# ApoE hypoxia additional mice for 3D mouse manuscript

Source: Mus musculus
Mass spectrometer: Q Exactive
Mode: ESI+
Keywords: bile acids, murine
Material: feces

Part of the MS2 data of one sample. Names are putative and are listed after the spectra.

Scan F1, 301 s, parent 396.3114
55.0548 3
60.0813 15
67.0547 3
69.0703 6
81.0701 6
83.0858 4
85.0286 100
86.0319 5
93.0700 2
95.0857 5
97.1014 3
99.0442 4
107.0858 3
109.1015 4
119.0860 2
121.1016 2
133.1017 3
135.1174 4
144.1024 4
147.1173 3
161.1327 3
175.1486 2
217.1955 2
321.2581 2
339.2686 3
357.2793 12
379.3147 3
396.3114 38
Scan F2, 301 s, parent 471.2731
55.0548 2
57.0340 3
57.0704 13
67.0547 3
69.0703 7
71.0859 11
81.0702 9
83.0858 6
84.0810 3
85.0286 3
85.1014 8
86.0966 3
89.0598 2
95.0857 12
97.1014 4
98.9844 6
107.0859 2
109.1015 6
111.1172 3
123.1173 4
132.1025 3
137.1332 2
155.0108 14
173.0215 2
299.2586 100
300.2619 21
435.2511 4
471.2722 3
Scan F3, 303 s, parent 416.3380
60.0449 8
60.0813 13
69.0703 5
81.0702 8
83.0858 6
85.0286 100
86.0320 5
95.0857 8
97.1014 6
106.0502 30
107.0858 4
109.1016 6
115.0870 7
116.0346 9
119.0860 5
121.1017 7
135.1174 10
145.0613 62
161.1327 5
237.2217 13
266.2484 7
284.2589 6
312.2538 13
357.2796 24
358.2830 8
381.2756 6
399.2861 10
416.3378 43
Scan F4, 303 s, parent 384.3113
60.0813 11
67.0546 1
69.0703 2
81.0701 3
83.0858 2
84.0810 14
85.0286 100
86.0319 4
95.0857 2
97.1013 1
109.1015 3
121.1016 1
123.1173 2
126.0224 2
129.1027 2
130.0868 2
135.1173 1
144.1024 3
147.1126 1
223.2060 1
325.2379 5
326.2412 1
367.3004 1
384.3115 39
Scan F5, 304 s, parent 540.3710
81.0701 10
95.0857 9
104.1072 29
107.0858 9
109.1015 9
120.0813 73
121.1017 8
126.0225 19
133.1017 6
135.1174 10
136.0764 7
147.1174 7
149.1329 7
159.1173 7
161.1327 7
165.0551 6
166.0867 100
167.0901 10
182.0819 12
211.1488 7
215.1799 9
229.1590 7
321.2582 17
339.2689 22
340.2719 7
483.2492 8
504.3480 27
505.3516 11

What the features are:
F1 (396.3114): Ion formula C23H42NO4+; adduct and structure open. Likely class: Fatty Acyls.
Annotated peaks: 60.0813 C3H10N+; 69.0703 C5H9+; 81.0701 C6H9+; 85.0286 C4H5O2+; 95.0857 C7H11+; 99.0442 C5H7O2+; 396.3114 precursor
F2 (471.2731): Lipid LPG 15:0 (C21H43O9P, [M+H]+); chains and positions are not fixed.
Annotated peaks: 57.0704 C4H9+; 69.0703 C5H9+; 71.0859 C5H11+; 81.0702 C6H9+; 83.0858 C6H11+; 85.1014 C6H13+; 95.0857 C7H11+; 97.1014 C7H13+; 98.9844 H4O4P+; 109.1015 C8H13+; 155.0108 C3H8O5P+; 299.2586 C18H35O3+ (C3H9O6P lost); 471.2722 precursor
F3 (416.3380): Fragments are those of a acylcarnitine. Mass fits CAR 16:0;O, C23H45NO5, as [M+H]+. Only the carbons, unsaturation and extra oxygens of the chain are known.
Annotated peaks: 60.0449 C2H6NO+; 60.0813 C3H10N+; 69.0703 C5H9+; 81.0702 C6H9+; 83.0858 C6H11+; 85.0286 C4H5O2+; 95.0857 C7H11+; 97.1014 C7H13+; 106.0502 C3H8NO3+; 107.0858 C8H11+; 109.1016 C8H13+; 116.0346 C4H6NO3+; 119.0860 C9H11+; 121.1017 C9H13+; 135.1174 C10H15+; 161.1327 C12H17+; 237.2217 C16H29O+ (C7H17NO4 lost); 266.2484 C17H32NO+ (C6H14O4 lost); 284.2589 C17H34NO2+ (C6H12O3 lost); 312.2538 C18H34NO3+ (C5H12O2 lost); 416.3378 precursor
F4 (384.3113): Fragments are those of a acylcarnitine. Mass fits CAR 15:1, C22H41NO4, as [M+H]+.
Annotated peaks: 60.0813 C3H10N+; 84.0810 C5H10N+; 85.0286 C4H5O2+; 325.2379 C19H33O4+ (C3H9N lost); 384.3115 precursor
F5 (540.3710): [M+H]+ of Phenylalanine conjugated chenodeoxycholic acid (C33H49NO5); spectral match. CC(CCC(=O)NC(Cc1ccccc1)C(=O)O)C1CCC2C3C(O)CC4CC(O)CCC4(C)C3CCC12C. Class: Lipids and lipid-like molecules > Steroids and steroid derivatives.
Annotated peaks: 81.0701 C6H9+; 95.0857 C7H11+; 104.1072 C5H14NO+; 107.0858 C8H11+; 109.1015 C8H13+; 120.0813 C8H10N+ phenylalanine immonium; 121.1017 C9H13+; 133.1017 C10H13+; 135.1174 C10H15+; 136.0764 C8H10NO+; 147.1174 C11H15+; 149.1329 C11H17+; 159.1173 C12H15+; 161.1327 C12H17+; 165.0551 C9H9O3+; 166.0867 C9H12NO2+ from *NC(Cc1ccccc1)C(=O)O; 182.0819 C9H12NO3+; 211.1488 C16H19+; 215.1799 C16H23+; 229.1590 C16H21O+; 321.2582 C24H33+; 339.2689 C24H35O+; 504.3480 C33H46NO3+ (2 H2O lost)
